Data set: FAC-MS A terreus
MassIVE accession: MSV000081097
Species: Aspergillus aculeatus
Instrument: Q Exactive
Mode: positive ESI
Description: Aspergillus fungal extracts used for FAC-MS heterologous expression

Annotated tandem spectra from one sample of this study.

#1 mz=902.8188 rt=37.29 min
below 10%: 71.0863 [C5H11+], 119.0859 [C9H11+], 137.1329 [C10H17+], 139.1120, 148.9948, 151.1485 [C11H19+], 163.1482 [C12H19+], 165.1638, 202.7982, 223.0715, 300.1964 [C19H26NO2+], 811.2006
10-30%: 79.0550 [C6H7+], 93.0705 [C7H9+], 107.0860 [C8H11+], 111.1173 [C8H15+], 123.1171 [C9H15+], 149.1326, 173.1326 [C13H17+], 184.0733, 201.1275 [C14H17O+], 247.2421 [C18H31+], 317.2225, 339.2888, 604.5383
30-70%: 67.0550 [C5H7+], 69.0707 [C5H9+], 81.0706 [C6H9+], 83.0862 [C6H11+], 95.0861 [C7H11+], 97.1018 [C7H13+], 109.1016 [C8H13+], 121.1015 [C9H13+], 135.1170, 265.2528 [C18H33O+]
above 70% of base peak: 603.5352 [C39H71O4+]
Assignment: [M+NH4]+ of TG 54:3, C57H104O6 (rule-based lipid annotation).

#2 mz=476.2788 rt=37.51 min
10-30%: 62.0609 [C2H8NO+], 67.0550 [C5H7+], 70.0659 [C4H8N+], 93.0705 [C7H9+], 95.0861 [C7H11+], 107.0495 [C7H7O+], 107.0859 [C8H11+], 109.1015 [C8H13+], 116.0710 [C5H10NO2+], 121.1015 [C9H13+], 126.0914 [C7H12NO+], 131.0858 [C10H11+], 133.1014 [C10H13+], 147.1170 [C11H15+], 150.0914 [C9H12NO+], 173.0965 [C12H13O+], 174.1360, 175.1122 [C12H15O+], 177.1275 [C12H17O+], 202.1306, 241.0820, 258.0908 [C11H17NO4P+], 264.0868, 272.2009, 300.1959 [C12H31NO5P+], 327.0839, 336.2617, 344.0909
30-70%: 81.0706 [C6H9+], 119.0858 [C9H11+], 135.1170, 173.1327 [C13H17+], 201.1276 [C14H17O+]
above 70% of base peak: 149.1327, 326.0804, 335.2578
Assignment: Fragments are those of a lysophosphatidylethanolamine. Mass fits LPE 18:3, C23H42NO7P, as [M+H]+.

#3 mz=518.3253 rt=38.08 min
below 10%: 60.0817, 86.0971 [C5H12N+], 105.1109, 119.0859, 125.0001, 149.1326, 173.1328 [C13H17+], 185.0769, 196.1121, 201.1277 [C14H17O+], 299.0620, 500.3143
10-30%: 145.1701
30-70%: 100.1126 [C6H14N+], 104.1075 [C5H14NO+]
above 70% of base peak: 184.0736 [C5H15NO4P+]
Assignment: Lipid: LPC 18:3 (C26H48NO7P, [M+H]+).

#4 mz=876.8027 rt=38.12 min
below 10%: 86.0971 [C5H12N+], 111.1173 [C8H15+], 145.1017 [C11H13+], 151.1486 [C11H19+], 223.0721, 241.0819
10-30%: 67.0551 [C5H7+], 71.0864 [C5H11+], 85.1019 [C6H13+], 93.0706 [C7H9+], 107.0861 [C8H11+], 119.0859 [C9H11+], 123.1173 [C9H15+], 130.0503 [C5H8NO3+], 149.1328, 173.0964 [C12H13O+], 185.1154, 202.1310, 247.2422 [C18H31+], 265.2527 [C18H33O+], 272.1495 [C13H22NO5+], 578.5245
30-70%: 69.0707 [C5H9+], 81.0707 [C6H9+], 83.0863 [C6H11+], 95.0862 [C7H11+], 97.1019 [C7H13+], 109.1018 [C8H13+], 121.1016 [C9H13+], 135.1172, 173.1329 [C13H17+], 184.0736 [C9H12O4+•], 201.1277 [C14H17O+], 603.5360 [C39H71O4+]
above 70% of base peak: 184.1125 [C13H14N+], 577.5195 [C37H69O4+]
Assignment: Precursor ion composition C55H106NO6+; no structure assigned.

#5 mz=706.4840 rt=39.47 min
below 10%: 67.0550, 69.0706 [C5H9+], 81.0706 [C6H9+], 83.0862, 86.0971, 93.0704, 95.0862, 107.0861 [C8H11+], 109.1016, 119.0859 [C9H11+], 121.1015, 134.0452 [C4H8NO4+], 135.1171, 145.1013, 149.1326, 157.1014, 173.0964 [C12H13O+], 173.1328 [C13H17+], 175.1120 [C12H15O+], 186.0765, 212.0555, 261.2217, 278.0873, 300.1963 [C19H26NO2+], 319.2097, 377.3212, 504.3484 [C26H51NO6P+], 505.3517
10-30%: 69.0343 [C4H5O+], 201.1278 [C14H17O+], 260.0769, 318.2066 [C19H28NO3+], 507.3671, 706.4838 [C40H69NO7P+ (precursor)]
30-70%: 184.0736 [C5H15NO4P+]
above 70% of base peak: 506.3639 [C26H53NO6P+]
Assignment: ether phosphatidylcholine; PC O-32:7; C40H68NO7P; [M+H]+.

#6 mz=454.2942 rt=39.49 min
below 10%: 57.0708 [C4H9+], 67.0550, 69.0707 [C5H9+], 71.0863 [C5H11+], 81.0706 [C6H9+], 83.0862 [C6H11+], 85.1018, 93.0705, 97.1017, 107.0861, 109.1016 [C8H13+], 121.1015, 123.1171, 136.0394 [C7H6NO2+], 150.1360, 154.0500 [C7H8NO3+], 173.1326, 177.1277, 190.0500, 232.0968, 239.2366, 257.2477 [C16H33O2+], 258.0763, 260.0919, 276.1591, 278.1021, 304.0816, 377.0652, 436.2130, 437.3107
10-30%: 95.0861 [C7H11+], 135.1170, 149.1327, 314.2772, 436.3066
above 70% of base peak: 313.2737 [C19H37O3+]
Assignment: [M+H]+ of LPE 16:0, C21H44NO7P (rule-based lipid annotation).

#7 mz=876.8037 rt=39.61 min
below 10%: 119.0859 [C9H11+], 137.1326 [C10H17+], 151.1483 [C11H19+], 173.0963 [C12H13O+], 175.1116 [C12H15O+], 300.1958 [C19H26NO2+], 318.2066 [C19H28NO3+], 604.5387
10-30%: 71.0863 [C5H11+], 79.0549 [C6H7+], 85.1018 [C6H13+], 93.0704 [C7H9+], 107.0859 [C8H11+], 111.1172 [C8H15+], 199.1121 [C14H15O+], 201.1277 [C14H17O+], 239.2372 [C16H31O+], 247.2420 [C18H31+], 313.2743 [C19H37O3+], 578.5222
30-70%: 67.0550 [C5H7+], 69.0707 [C5H9+], 81.0706 [C6H9+], 83.0862 [C6H11+], 97.1017 [C7H13+], 109.1017 [C8H13+], 121.1015 [C9H13+], 123.1171 [C9H15+], 135.1170, 149.1327, 173.1328 [C13H17+], 184.0736, 265.2527 [C18H33O+], 603.5355 [C39H71O4+]
above 70% of base peak: 95.0861 [C7H11+], 577.5191 [C37H69O4+]
Assignment: [M+NH4]+ of TG 52:2, C55H102O6 (rule-based lipid annotation). Only the total of carbons and double bonds is known.

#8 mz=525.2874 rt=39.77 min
below 10%: 69.0707, 88.0399, 119.0859, 131.0687, 132.0810 [C9H10N+], 135.1168, 144.0810 [C10H10N+], 149.1325, 156.0811 [C11H10N+], 170.0602 [C11H8NO+], 173.1329, 184.0730, 196.1123 [C14H14N+], 199.1313, 201.1277, 202.1228 [C13H16NO+], 226.0977 [C13H12N3O+], 242.0925 [C13H12N3O2+], 254.0926 [C14H12N3O2+], 256.1082 [C14H14N3O2+], 272.1029 [C14H14N3O3+], 287.1180 [C19H15N2O+], 308.1393, 310.1552 [C18H20N3O2+], 311.1389, 326.1501 [C18H20N3O3+], 339.2899, 371.1503, 401.1620 [C23H21N4O3+], 457.2244 [C27H29N4O3+ loss of C5H8]
10-30%: 214.1229 [C14H16NO+], 328.1652, 383.1505 [C23H19N4O2+], 439.2139 [C27H27N4O2+ loss of C5H10O]
above 70% of base peak: 130.0654 [C9H8N+], 198.1280 [C14H16N+]
Assignment: Level 3: C32H36N4O3 | [M+H]+ | C=CC(C)(C)c1[nH]c2ccccc2c1CC1NC(=O)C2CC3(O)c4cccc(CC=C(C)C)c4NC3N2C1=O or isomer

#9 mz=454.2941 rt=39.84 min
below 10%: 57.0708, 62.0609 [C2H8NO+], 67.0550, 71.0863, 81.0706 [C6H9+], 83.0862, 95.0862 [C7H11+], 107.0861, 109.1017, 119.0859, 123.1173, 135.1171, 150.1360, 155.0106 [C3H8O5P+], 173.1328 [C13H17+], 177.1276, 190.0501, 201.1277, 232.0975, 257.2479, 260.0923, 282.2794 [C18H36NO+]
10-30%: 149.1327, 314.2773
above 70% of base peak: 313.2739 [C19H37O3+]
Assignment: Level 3: LPE 16:0 | C21H44NO7P | [M+H]+.

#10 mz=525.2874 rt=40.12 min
below 10%: 69.0707, 88.0400, 119.0859, 131.0690, 132.0812 [C9H10N+], 144.0810 [C10H10N+], 145.0500, 149.1327, 155.0108, 170.0601 [C11H8NO+], 173.1327, 183.1047, 196.1125 [C14H14N+], 199.1313, 200.1076 [C13H14NO+], 201.1280, 202.1230 [C13H16NO+], 226.0979 [C13H12N3O+], 243.1496, 254.0929 [C14H12N3O2+], 300.1966, 308.1393, 310.1553 [C18H20N3O2+], 311.1395, 326.1496, 329.1687, 339.2895, 371.1511, 401.1619 [C23H21N4O3+], 457.2249 [C27H29N4O3+ loss of C5H8]
10-30%: 214.1229 [C14H16NO+], 328.1658 [C18H22N3O3+], 383.1513 [C23H19N4O2+], 439.2142 [C27H27N4O2+ loss of C5H10O]
above 70% of base peak: 130.0655 [C9H8N+], 198.1281 [C14H16N+]
Assignment: [M+H]+ of C32H36N4O3; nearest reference C=CC(C)(C)c1[nH]c2ccccc2c1CC1NC(=O)C2CC3(O)c4cccc(CC=C(C)C)c4NC3N2C1=O, or a close isomer.

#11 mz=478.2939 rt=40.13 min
below 10%: 79.0550 [C6H7+], 93.0704 [C7H9+], 97.1019 [C7H13+], 107.0861 [C8H11+], 109.1017 [C8H13+], 121.1016 [C9H13+], 123.1172 [C9H15+], 131.0859 [C10H11+], 133.1015 [C10H13+], 147.1169 [C11H15+], 168.0658 [C8H10NO3+], 173.0965 [C12H13O+], 242.1027, 244.1337 [C15H18NO2+], 263.2369 [C18H31O+], 274.1094, 275.1070, 282.1858, 328.1555, 329.1531, 442.2242
10-30%: 62.0609 [C2H8NO+], 67.0551 [C5H7+], 69.0707 [C5H9+], 81.0706 [C6H9+], 83.0863 [C6H11+], 95.0861 [C7H11+], 119.0859 [C9H11+], 135.1171, 149.1328, 173.1329 [C13H17+], 201.1277 [C14H17O+], 300.1962, 306.2792 [C20H36NO+], 338.2769
above 70% of base peak: 337.2737 [C21H37O3+]
Assignment: Lipid: LPE 18:2 (C23H44NO7P, [M+H]+).

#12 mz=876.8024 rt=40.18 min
below 10%: 137.1327 [C10H17+], 145.1014 [C11H13+], 175.1124 [C12H15O+], 339.2897 [C21H39O3+]
10-30%: 71.0864 [C5H11+], 79.0550 [C6H7+], 85.1019 [C6H13+], 93.0707 [C7H9+], 107.0860 [C8H11+], 111.1174 [C8H15+], 119.0860 [C9H11+], 123.1171 [C9H15+], 134.0450 [C4H8NO4+], 163.1483 [C12H19+], 168.0659 [C8H10NO3+], 173.0963 [C12H13O+], 247.2425 [C18H31+], 300.1964 [C19H26NO2+], 578.5229
30-70%: 67.0550 [C5H7+], 69.0707 [C5H9+], 83.0862 [C6H11+], 97.1018 [C7H13+], 109.1016 [C8H13+], 121.1016 [C9H13+], 135.1170, 149.1327, 173.1326 [C13H17+], 201.1274 [C14H17O+], 265.2526 [C18H33O+], 313.2736, 603.5352 [C39H71O4+]
above 70% of base peak: 81.0706 [C6H9+], 95.0861 [C7H11+], 184.0737 [C9H12O4+•], 577.5195 [C37H69O4+]
Assignment: The ion is best explained as C55H106NO6+.

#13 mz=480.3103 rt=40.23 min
below 10%: 57.0708, 67.0551 [C5H7+], 69.0707 [C5H9+], 81.0706 [C6H9+], 83.0862 [C6H11+], 93.0706, 97.1018 [C7H13+], 107.0860, 109.1017 [C8H13+], 111.1174, 119.0860, 121.1016 [C9H13+], 123.1172, 135.1171, 149.1328, 163.1485, 173.1328 [C13H17+], 201.1276 [C14H17O+], 247.2422, 265.2529, 338.2765
10-30%: 95.0862 [C7H11+], 340.2928
above 70% of base peak: 339.2893 [C21H39O3+]
Assignment: Lipid: LPE 18:1 (C23H46NO7P, [M+H]+).

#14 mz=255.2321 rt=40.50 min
10-30%: 55.0551 [C4H7+], 59.0500, 79.0550 [C6H7+], 85.0655 [C5H9O+], 85.1018 [C6H13+], 105.0339, 111.1173 [C8H15+], 137.1326 [C10H17+], 151.1119, 167.1431 [C11H19O+ loss of C5H12O], 177.1639, 237.2217
30-70%: 57.0708 [C4H9+], 67.0550 [C5H7+], 71.0863 [C5H11+], 93.0705 [C7H9+], 97.0654 [C6H9O+], 107.0860 [C8H11+], 111.0809 [C7H11O+], 123.1171 [C9H15+], 125.0964 [C8H13O+], 139.1119 [C9H15O+], 153.1275 [C10H17O+], 163.1483, 219.2109 [C16H27+ loss of 2 H2O], 237.1849
above 70% of base peak: 69.0707 [C5H9+], 81.0706 [C6H9+], 83.0862 [C6H11+], 95.0861 [C7H11+], 97.1018 [C7H13+], 109.1016 [C8H13+], 121.1015 [C9H13+], 135.1171, 149.1327, 163.0755
Assignment: [M+H]+ of FA 16:1, C16H30O2; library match, given at the level the spectrum supports.

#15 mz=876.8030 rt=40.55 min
below 10%: 151.1484 [C11H19+], 165.1641 [C12H21+], 300.1966 [C19H26NO2+], 604.5388
10-30%: 71.0863 [C5H11+], 79.0550 [C6H7+], 85.1019 [C6H13+], 93.0705 [C7H9+], 107.0860 [C8H11+], 111.1174 [C8H15+], 119.0859 [C9H11+], 123.1172 [C9H15+], 134.0452 [C4H8NO4+], 137.1326 [C10H17+], 149.1328, 163.1483 [C12H19+], 173.1328 [C13H17+], 199.1119 [C14H15O+], 201.1277 [C14H17O+], 227.1068 [C15H15O2+], 247.2423 [C18H31+], 339.2891, 578.5236
30-70%: 67.0550 [C5H7+], 69.0707 [C5H9+], 81.0706 [C6H9+], 83.0862 [C6H11+], 97.1018 [C7H13+], 109.1017 [C8H13+], 121.1016 [C9H13+], 135.1170, 184.0736, 265.2529 [C18H33O+], 603.5353 [C39H71O4+]
above 70% of base peak: 95.0861 [C7H11+], 577.5194 [C37H69O4+]
Assignment: Level 3: TG 52:2 | C55H102O6 | [M+NH4]+.

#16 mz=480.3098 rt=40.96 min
below 10%: 67.0551, 69.0707, 81.0706, 83.0862, 95.0861 [C7H11+], 97.1019, 109.1018, 121.1016, 135.1171, 149.1326, 155.0105 [C3H8O5P+], 265.2526, 308.2949 [C20H38NO+]
10-30%: 62.0609 [C2H8NO+], 340.2928
above 70% of base peak: 339.2890
Assignment: Lipid: LPE 18:1 (C23H46NO7P, [M+H]+). Double-bond position and branching are not determined.

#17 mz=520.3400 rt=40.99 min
below 10%: 60.0817, 86.0971 [C5H12N+], 125.0001, 184.1122 [C13H14N+], 185.0770, 198.1280, 307.1319, 502.3302, 503.2458
10-30%: 306.1239
30-70%: 104.1075 [C5H14NO+]
above 70% of base peak: 184.0736 [C5H15NO4P+]
Assignment: Level 3: LPC 18:2 | C26H50NO7P | [M+H]+.

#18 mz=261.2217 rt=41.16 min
below 10%: 97.0654 [C6H9O+], 117.0703 [C9H9+], 177.1643 [C13H21+ loss of C5H8O], 201.1639 [C15H21+ loss of C3H8O]
10-30%: 67.0551 [C5H7+], 79.0549 [C6H7+], 83.0862 [C6H11+], 91.0549 [C7H7+], 105.0704 [C8H9+], 109.1017 [C8H13+], 119.0859 [C9H11+], 123.0808 [C8H11O+], 123.1172 [C9H15+], 131.0858 [C10H11+], 133.1015 [C10H13+], 145.1012 [C11H13+], 147.1170 [C11H15+], 149.1326, 159.1169 [C12H15+], 161.1327 [C12H17+], 163.1483 [C12H19+ loss of C6H10O], 169.0860, 173.0961, 187.1482 [C14H19+ loss of C4H10O], 200.2010, 201.1277, 203.1797 [C15H23+ loss of C3H6O]
30-70%: 81.0706 [C6H9+], 93.0705 [C7H9+], 95.0861 [C7H11+], 107.0860 [C8H11+], 121.1015 [C9H13+], 135.1170, 173.1328 [C13H17+ loss of C5H12O]
above 70% of base peak: 243.2111 [C18H27+ loss of H2O], 261.2216 [C18H29O+ (precursor)]
Assignment: [M+H-H2O]+ of FA 18:3, C18H30O2; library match, given at the level the spectrum supports.
